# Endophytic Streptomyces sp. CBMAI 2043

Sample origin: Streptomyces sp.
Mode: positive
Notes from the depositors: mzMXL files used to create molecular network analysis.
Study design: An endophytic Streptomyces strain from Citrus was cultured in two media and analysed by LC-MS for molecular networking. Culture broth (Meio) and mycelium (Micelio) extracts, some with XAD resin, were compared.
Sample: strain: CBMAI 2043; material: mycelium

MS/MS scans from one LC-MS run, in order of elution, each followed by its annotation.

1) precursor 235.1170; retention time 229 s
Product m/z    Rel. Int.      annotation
57.0696        41             C4H9+ (loss of C7H6N4O2)
58.0647        6              C3H8N+ (loss of C8H7N3O2)
70.0648        30             C4H8N+ (loss of C7H7N3O2)
110.0713       100            C5H8N3+ (loss of C6H7NO2)
111.0443       23             C6H7O2+ (loss of C5H8N4)
111.0786       9
162.1025       13             C9H12N3+ (loss of C2H3NO2)
166.0610       10             C7H8N3O2+ (loss of C4H7N)
181.0493       6
191.1059       9
194.9554       5
207.1258       5
209.1183       7
235.1194       46             precursor
ID: Ion formula C11H15N4O2+; adduct and structure open. Confidence 1.00.

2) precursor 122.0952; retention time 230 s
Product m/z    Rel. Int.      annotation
53.0384        3              C4H5+ (loss of C4H7N)
55.0542        2              C4H7+ (loss of C4H5N)
56.0491        5              C3H6N+ (loss of C5H6)
56.9650        6
67.0422        2
79.0541        11             C6H7+ (loss of C2H5N)
80.0486        2              C5H6N+ (loss of C3H6)
81.0695        6              C6H9+ (loss of C2H3N)
82.0505        2
84.0441        11
96.0663        2
106.0646       8              C7H8N+ (loss of CH4)
107.0722       9              C7H9N+•
122.0964       100            precursor
ID: Ion formula C8H12N+; adduct and structure open. Confidence 1.00.

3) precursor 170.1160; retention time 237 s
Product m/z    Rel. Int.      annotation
55.0539        8              C4H7+ (loss of C5H9NO2)
58.0646        31             C3H8N+ (loss of C6H8O2)
59.0486        7              C3H7O+ (loss of C6H9NO)
68.0488        7              C4H6N+ (loss of C5H10O2)
78.9962        7
84.0443        34             C4H6NO+ (loss of C5H10O)
88.9811        19
96.0444        26             C5H6NO+ (loss of C4H10O)
96.0810        6              C6H10N+ (loss of C3H6O2)
98.0600        100            C5H8NO+ (loss of C4H8O)
99.0622        14
99.0801        13             C6H11O+ (loss of C3H5NO)
114.0547       6              C5H8NO2+ (loss of C4H8)
170.1168       8              precursor
ID: Ion formula C9H16NO2+; adduct and structure open. Confidence 0.99.
